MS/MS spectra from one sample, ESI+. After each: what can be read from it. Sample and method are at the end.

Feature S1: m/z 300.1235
58.0660:119 "C3H8N+"
70.0660:93 "C4H8N+"
72.0817:34
84.0452:23
84.0815:76 "C5H10N+"
86.0974:111 "C5H12N+"
107.0499:39
116.0714:87 "C5H10NO2+"
129.1025:28
132.1018:21
205.0652:44 "C15H9O+ loss of C2H9NO3"
223.0756:354 "C15H11O2+ loss of C2H7NO2"
233.0601:54 "C16H9O2+ loss of CH9NO2"
240.0791:22
251.0706:999 "C16H11O3+ loss of CH7NO"
252.0789:69
255.1011:22
268.0740:123 "C16H12O4+•"
268.1000:24
283.0968:664 "C17H15O4+ loss of NH3"
300.1236:57 "C17H18NO4+ precursor"
ID: The ion is C17H18NO4+. Eluted at 0.9 min.

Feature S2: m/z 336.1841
67.0719:45
70.0660:60
84.0815:91
86.0972:105 "C5H12N+"
100.0760:46
102.0918:45 "C5H12NO+"
158.1542:210 "C9H20NO+"
179.0372:64 "C9H8ClN2+"
247.0998:999 "C14H16ClN2+ loss of C4H11NO"
269.0748:52
309.8951:90
336.1840:547 "C18H27ClN3O+ precursor"
ID: Putatively Hydroxychloroquine (C18H26ClN3O, [M+H]+): c1(NC(C)CCCN(CC)CCO)ccnc2cc(Cl)ccc12. (Organoheterocyclic compounds / Quinolines and derivatives). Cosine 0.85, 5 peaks. Eluted at 1.4 min.

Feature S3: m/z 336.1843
69.0706:29 "C5H9+"
70.0658:34
72.0815:33
84.0815:44 "C5H10N+"
86.0974:35
102.0919:62 "C5H12NO+"
129.1028:27
158.1543:268 "C9H20NO+"
179.0373:49 "C9H8ClN2+"
191.0373:30 "C10H8ClN2+"
247.1001:999 "C14H16ClN2+ loss of C4H11NO"
336.1844:510 "C18H27ClN3O+ precursor"
ID: [M+H]+, C18H26ClN3O, CCN(CCO)CCCC(C)Nc1ccnc2cc(Cl)ccc12, Hydroxychloroquine [level 2]. Belongs to Organoheterocyclic compounds / Quinolines and derivatives. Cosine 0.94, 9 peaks. Eluted at 1.9 min.

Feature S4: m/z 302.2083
70.0659:217 "C4H8N+"
72.0816:717 "C4H10N+"
84.0816:350 "C5H10N+"
86.0971:472 "C5H12N+"
93.1236:53
129.1024:63 "C6H13N2O+"
143.1181:999 "C7H15N2O+"
157.1341:181 "C8H17N2O+"
171.1134:406 "C8H15N2O2+"
194.7787:63
ID: Likely formula C14H27N3O4 ([M+H]+, ion C14H28N3O4+). Eluted at 1.9 min.
Ranked candidates for C14H27N3O4 [M+H]+: Ala-Val-Ile, CCC(C)C(NC(=O)C(NC(=O)C(C)N)C(C)C)C(=O)O (18%); Ala-Val-Leu, CC(C)CC(NC(=O)C(NC(=O)C(C)N)C(C)C)C(=O)O (12%); not listed (70%)

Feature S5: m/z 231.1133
56.0505:29 "C3H6N+"
70.0661:25
72.0816:446
74.0246:44 "C2H4NO2+"
86.0972:136
102.0558:27 "C4H8NO2+"
118.0663:20 "C8H8N+"
130.0656:306 "C9H8N+ indolylmethyl (quinolinium)"
132.0813:21 "C9H10N+ loss of C4H5NO2"
132.1023:145
143.0740:29
144.0813:196 "C10H10N+ loss of C3H5NO2"
146.0603:267 "C9H8NO+ loss of C4H7NO"
154.0663:50 "C11H8N+ loss of C2H7NO2"
157.0888:28
158.0969:999 "C11H12N+ loss of C2H3NO2"
168.0813:194 "C12H10N+ loss of CH5NO2"
170.0967:38 "C12H12N+ loss of CH3NO2"
185.1089:30 "C12H13N2+ loss of CH2O2"
188.0711:502 "C11H10NO2+ loss of C2H5N"
192.9124:23
214.0865:277 "C13H12NO2+ loss of NH3"
231.1134:214 "C13H15N2O2+ precursor"
ID: C13H14N2O2, seen as [M+H]+. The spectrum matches Tetrahydroharman-3-carboxylic acid, CC1NC(C(=O)O)Cc2c1[nH]c1ccccc21 (MSI level 2). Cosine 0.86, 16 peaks. Eluted at 1.9 min.

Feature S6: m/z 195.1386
55.0551:43 "C4H7+"
69.0707:27
79.0550:34
81.0705:86 "C6H9+"
91.0546:22
93.0705:146 "C7H9+"
95.0863:87 "C7H11+"
97.0652:30
101.0604:51 "C5H9O2+ loss of C7H10"
107.0861:166 "C8H11+ loss of C4H8O2"
109.1016:25
111.0448:31
119.0861:27
121.0651:32
121.1015:69 "C9H13+ loss of C3H6O2"
125.0600:72 "C7H9O2+ loss of C5H10"
133.1015:122 "C10H13+ loss of C2H6O2"
135.0809:51 "C9H11O+ loss of C3H8O"
135.1171:999 "C10H15+ loss of C2H4O2"
136.0478:48
139.0753:22
149.0600:22
149.0963:22
149.1332:86 "C11H17+ loss of CH2O2"
153.0550:246
159.1173:70 "C12H15+ loss of 2 H2O"
177.1276:329 "C12H17O+ loss of H2O"
195.1384:201 "C12H19O2+ precursor"
ID: The ion is C12H19O2+. Eluted at 2.4 min.

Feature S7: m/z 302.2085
69.0707:31
70.0660:130 "C4H8N+"
72.0816:35
75.0561:51 "C2H7N2O+"
84.0814:64 "C5H10N+"
86.0972:999 "C5H12N+"
120.0813:42 "C8H10N+"
129.1027:36
132.1022:170 "C6H14NO2+"
136.0756:20
143.1183:779 "C7H15N2O+"
171.1129:190 "C8H15N2O2+"
189.1240:52 "C8H17N2O3+"
284.1396:26
ID: Likely formula C14H27N3O4 ([M+H]+, ion C14H28N3O4+). Eluted at 2.5 min.
Ranked candidates for C14H27N3O4 [M+H]+: Gly-Ile-Ile, CCC(C)C(NC(=O)C(NC(=O)CN)C(C)CC)C(=O)O (17%); Gly-Leu-Ile, CCC(C)C(NC(=O)C(CC(C)C)NC(=O)CN)C(=O)O (5%); Gly-Ile-Leu, CCC(C)C(NC(=O)CN)C(=O)NC(CC(C)C)C(=O)O (4%); not listed (74%)

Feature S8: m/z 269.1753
81.0706:74 "C6H9+"
93.0705:72 "C7H9+"
95.0499:27 "C6H7O+"
95.0862:77 "C7H11+"
105.0704:36 "C8H9+"
107.0861:64 "C8H11+"
109.1017:62 "C8H13+"
119.0860:42 "C9H11+"
131.0858:25 "C10H11+"
133.1015:78 "C10H13+"
135.0807:140 "C9H11O+"
145.1016:23 "C11H13+"
147.1171:33 "C11H15+"
149.1328:38 "C11H17+"
151.1122:23 "C10H15O+"
163.1485:31 "C12H19+"
173.1328:43 "C13H17+ loss of C2H8O4"
175.1122:35 "C12H15O+ loss of C3H10O3"
179.1070:259 "C11H15O2+ loss of C4H10O2"
187.1484:26 "C14H19+ loss of CH6O4"
191.1434:48 "C13H19O+ loss of C2H6O3"
193.1226:61 "C12H17O2+ loss of C3H8O2"
197.1176:331 "C11H17O3+ loss of C4H8O"
205.1591:41 "C14H21O+ loss of CH2O2 + H2O"
215.1434:24 "C15H19O+ loss of 3 H2O"
233.1539:69 "C15H21O2+ loss of 2 H2O"
251.1645:61 "C15H23O3+ loss of H2O"
269.1751:999 "C15H25O4+ precursor"
ID: Likely formula C15H24O4 ([M+H]+, ion C15H25O4+). Eluted at 2.5 min.

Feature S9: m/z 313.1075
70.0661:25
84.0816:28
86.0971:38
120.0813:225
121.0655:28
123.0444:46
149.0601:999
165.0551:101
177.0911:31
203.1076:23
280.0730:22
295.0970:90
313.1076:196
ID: Unassigned. Eluted at 2.7 min.

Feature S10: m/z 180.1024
107.0733:10
108.0811:6 "C7H10N+ loss of C3H4O2"
110.0969:23 "C7H12N+ loss of C3H2O2"
120.0812:129 "C8H10N+ loss of C2H4O2"
121.0891:85 "C8H11N+•"
134.0965:23 "C9H12N+ loss of CH2O2"
135.1042:5
136.1126:35 "C9H14N+ loss of CO2"
138.0916:133 "C8H12NO+ loss of C2H2O"
150.0919:7 "C9H12NO+ loss of CH2O"
152.0535:6
152.1076:6 "C9H14NO+ loss of CO"
162.0916:65 "C10H12NO+ loss of H2O"
180.1022:999 "C10H14NO2+ precursor"
ID: The ion is C10H14NO2+. Eluted at 2.8 min.

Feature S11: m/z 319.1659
84.0815:36 "C5H10N+"
120.0812:72 "C8H10N+"
124.0762:90 "C7H10NO+"
136.0764:49 "C8H10NO+"
138.0917:67 "C8H12NO+"
150.0918:87 "C9H12NO+"
152.0712:53 "C8H10NO2+"
162.0917:61 "C10H12NO+"
164.0709:94 "C9H10NO2+"
166.0865:86 "C9H12NO2+"
178.0871:46 "C10H12NO2+"
182.0817:45 "C9H12NO3+"
194.0817:107 "C10H12NO3+"
195.0887:52
196.0973:58 "C10H14NO3+"
209.0445:51
228.1262:37
242.1420:46
246.1365:196 "C14H18N2O2+•"
247.1447:94 "C14H19N2O2+ loss of C3H4O2"
255.1499:39 "C16H19N2O+ loss of CH2O2 + H2O"
256.1340:80 "C16H18NO2+ loss of CH5NO2"
257.1653:796 "C16H21N2O+ loss of CH2O3"
273.1601:67 "C16H21N2O2+ loss of CH2O2"
283.1444:229 "C17H19N2O2+ loss of 2 H2O"
286.1315:38
301.1552:820 "C17H21N2O3+ loss of H2O"
319.1659:999 "C17H23N2O4+ precursor"
ID: Likely formula C17H22N2O4 ([M+H]+, ion C17H23N2O4+). Eluted at 2.9 min.

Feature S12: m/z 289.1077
55.0188:103 "C3H3O+"
67.0550:22
69.0708:30
85.0655:215 "C5H9O+"
119.0499:21
131.0494:21
147.0443:79 "C9H7O2+"
151.0395:40 "C8H7O3+"
159.0445:71 "C10H7O2+"
163.0393:235 "C9H7O3+"
175.0392:155 "C10H7O3+"
177.0551:35
187.0394:21
189.0917:22
202.0273:26
203.0343:999 "C11H7O4+ loss of C5H10O"
204.0419:105 "C11H8O4+•"
205.0500:335 "C11H9O4+ loss of C5H8O"
217.0501:208 "C12H9O4+ loss of C4H8O"
217.0854:98
219.1014:38
229.0862:237 "C14H13O3+ loss of C2H4O2"
235.0971:45 "C13H15O4+ loss of C3H2O"
243.1013:37
245.0815:29
247.0968:187 "C14H15O4+ loss of C2H2O"
271.0967:238 "C16H15O4+ loss of H2O"
289.1075:806 "C16H17O5+ precursor"
ID: The ion is C16H17O5+. Likely class: Coumarins and derivatives. Eluted at 3.0 min.

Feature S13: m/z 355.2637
81.0706:82 "C6H9+"
93.0705:88 "C7H9+"
95.0861:105 "C7H11+"
101.0603:43 "C5H9O2+"
105.0704:106 "C8H9+"
107.0861:106 "C8H11+"
109.1016:60 "C8H13+"
119.0861:82 "C9H11+"
121.1015:66 "C9H13+"
131.0859:59 "C10H11+"
133.1015:82 "C10H13+"
135.1170:49 "C10H15+"
145.1015:122 "C11H13+"
147.1172:89 "C11H15+"
157.1013:45 "C12H13+"
159.1171:95 "C12H15+"
161.1329:53 "C12H17+"
171.1172:42 "C13H15+"
173.1330:94 "C13H17+"
199.1486:170 "C15H19+"
213.1640:112 "C16H21+"
227.1798:112 "C17H23+"
241.1952:74 "C18H25+"
261.1856:55 "C17H25O2+ loss of C7H10"
313.1074:102
319.2424:56 "C24H31+ loss of 2 H2O"
337.2530:131 "C24H33O+ loss of H2O"
355.2638:999 "C24H35O2+ precursor"
ID: The ion is C24H35O2+. Eluted at 3.3 min.

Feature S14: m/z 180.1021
107.0733:6
110.0970:22 "C7H12N+ loss of C3H2O2"
120.0812:116 "C8H10N+ loss of C2H4O2"
121.0891:77 "C8H11N+•"
134.0967:16 "C9H12N+ loss of CH2O2"
136.1124:31 "C9H14N+ loss of CO2"
138.0917:134 "C8H12NO+ loss of C2H2O"
152.0531:7
162.0916:56 "C10H12NO+ loss of H2O"
180.1022:999 "C10H14NO2+ precursor"
ID: The ion is C10H14NO2+. Eluted at 3.3 min.

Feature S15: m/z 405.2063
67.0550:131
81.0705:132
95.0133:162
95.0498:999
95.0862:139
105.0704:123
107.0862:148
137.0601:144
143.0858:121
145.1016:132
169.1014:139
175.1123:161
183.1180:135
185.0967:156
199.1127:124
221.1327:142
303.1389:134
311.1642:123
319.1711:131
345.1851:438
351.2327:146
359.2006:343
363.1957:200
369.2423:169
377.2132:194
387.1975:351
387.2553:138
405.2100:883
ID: Not annotated. Eluted at 3.9 min.

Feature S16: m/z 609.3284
124.0760:37
138.0914:35
148.0763:35
150.0918:27
166.0866:160 "C9H12NO2+"
168.1025:103 "C9H14NO2+"
180.1022:999 "C10H14NO2+"
245.1289:76 "C14H17N2O2+"
273.1595:32
275.1746:27
287.1084:27
287.1391:305 "C16H19N2O3+"
291.1718:46 "C16H23N2O3+"
293.1868:62 "C16H25N2O3+"
299.1399:43 "C17H19N2O3+"
301.1552:484 "C17H21N2O3+"
302.1589:52
303.1697:117
305.1499:293 "C16H21N2O4+"
305.1847:31
319.1659:22
343.1657:44 "C19H23N2O4+"
347.1588:45
359.1604:35
361.1767:24
466.2325:56
484.2432:54
591.3138:29
ID: Likely formula C33H44N4O7 ([M+H]+, ion C33H45N4O7+). Likely class: Tetrapyrroles and derivatives. Eluted at 4.0 min.

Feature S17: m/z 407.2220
81.0343:148 "C5H5O+"
107.0496:101 "C7H7O+"
119.0860:69 "C9H11+"
123.0445:618 "C7H7O2+"
145.1014:69 "C11H13+"
147.0808:111 "C10H11O+"
159.0808:58 "C11H11O+"
159.1173:68 "C12H15+"
169.1016:107 "C13H13+"
171.1171:161 "C13H15+"
183.1170:59 "C14H15+"
185.1330:109 "C14H17+"
195.1174:78 "C15H15+"
197.1332:61 "C15H17+"
213.1278:999 "C15H17O+"
221.1336:62 "C17H17+"
223.1483:108 "C17H19+"
239.1429:60 "C17H19O+"
257.1542:69 "C17H21O2+"
265.1598:103 "C19H21O+"
345.1856:68 "C24H25O2+ loss of C2H6O2"
347.2011:154 "C24H27O2+ loss of C2H4O2"
353.2485:122
361.2167:164 "C25H29O2+ loss of CH2O2"
371.2596:85
389.2111:372 "C26H29O3+ loss of H2O"
389.2677:94
407.2218:373 "C26H31O4+ precursor"
ID: The ion is C26H31O4+. Eluted at 4.0 min.

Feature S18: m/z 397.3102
67.0552:110 "C5H7+"
81.0707:247 "C6H9+"
83.0864:136 "C6H11+"
93.0706:121 "C7H9+"
95.0862:243 "C7H11+"
107.0859:202 "C8H11+"
109.1016:375 "C8H13+"
119.0863:131 "C9H11+"
121.1018:136 "C9H13+"
143.0859:182 "C11H11+"
145.1016:211 "C11H13+"
157.1018:124 "C12H13+"
159.1176:135 "C12H15+"
169.1014:197 "C13H13+"
171.1175:158 "C13H15+"
183.1170:169 "C14H15+"
185.1337:100 "C14H17+"
197.1327:187 "C15H17+"
211.1480:171 "C16H19+"
225.1646:127 "C17H21+"
251.1799:283 "C19H23+"
253.1963:143 "C19H25+"
269.1909:96 "C19H25O+"
272.1283:144
279.2115:129 "C21H27+"
361.2893:286 "C27H37+ loss of 2 H2O"
379.3003:600 "C27H39O+ loss of H2O"
397.3113:999 "C27H41O2+ precursor"
ID: The ion is C27H41O2+. Likely class: Steroids and steroid derivatives. Eluted at 4.1 min.

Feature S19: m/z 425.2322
81.0342:643 "C5H5O+"
95.0497:164 "C6H7O+"
119.0860:196 "C9H11+"
123.0445:274 "C7H7O2+"
135.0806:206 "C9H11O+"
157.1012:150 "C12H13+"
165.0912:182 "C10H13O2+"
169.1012:216 "C13H13+"
171.1174:243 "C13H15+"
183.1169:159 "C14H15+"
197.1329:452 "C15H17+"
213.1277:145 "C15H17O+"
217.1230:219 "C14H17O2+"
223.1485:628 "C17H19+"
237.1637:170 "C18H21+"
243.1383:551 "C16H19O2+"
257.1540:576 "C17H21O2+"
265.1591:488 "C19H21O+"
283.1698:477 "C19H23O2+"
303.1584:289
343.1909:838 "C21H27O4+ loss of C5H6O"
347.2015:272 "C24H27O2+ loss of C2H6O3"
361.2162:195 "C25H29O2+ loss of CH2O2 + H2O"
365.2120:672 "C24H29O3+ loss of C2H4O2"
379.2265:211
389.2121:250 "C26H29O3+ loss of 2 H2O"
407.2218:366 "C26H31O4+ loss of H2O"
425.2328:999 "C26H33O5+ precursor"
ID: The ion is C26H33O5+. Eluted at 4.1 min.

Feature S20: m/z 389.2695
67.0550:136 "C5H7+"
81.0709:224 "C6H9+"
93.0705:174 "C7H9+"
95.0862:362 "C7H11+"
105.0704:175 "C8H9+"
107.0862:186 "C8H11+"
109.1018:205 "C8H13+"
119.0861:209 "C9H11+"
121.1014:275 "C9H13+"
131.0859:152 "C10H11+"
133.1015:200 "C10H13+"
145.1016:258 "C11H13+"
147.1172:235 "C11H15+"
157.1016:189 "C12H13+"
159.1171:218 "C12H15+"
169.1014:124 "C13H13+"
171.1175:173 "C13H15+"
173.1327:129 "C13H17+"
185.1327:151 "C14H17+"
195.1168:120 "C15H15+"
197.1332:156 "C15H17+"
211.1497:114 "C16H19+"
215.1443:177 "C15H19O+"
325.2533:153 "C23H33O+ loss of CH2O2 + H2O"
335.2381:431 "C24H31O+ loss of 3 H2O"
353.2486:844 "C24H33O2+ loss of 2 H2O"
371.2593:724 "C24H35O3+ loss of H2O"
389.2701:999 "C24H37O4+ precursor"
ID: The ion is C24H37O4+. Likely class: Steroids and steroid derivatives. Eluted at 4.1 min.

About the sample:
Organism or sample type: Homo sapiens
Instrument: Q Exactive
Study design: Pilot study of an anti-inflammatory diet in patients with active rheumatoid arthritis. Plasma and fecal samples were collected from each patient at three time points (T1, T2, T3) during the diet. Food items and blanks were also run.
Extract: methanol-water (1:1)
Treatment: anti-inflammatory diet
Material: feces
Clinical group: rheumatoid arthritis
Method: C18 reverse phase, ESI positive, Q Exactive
Time: visit T2
Data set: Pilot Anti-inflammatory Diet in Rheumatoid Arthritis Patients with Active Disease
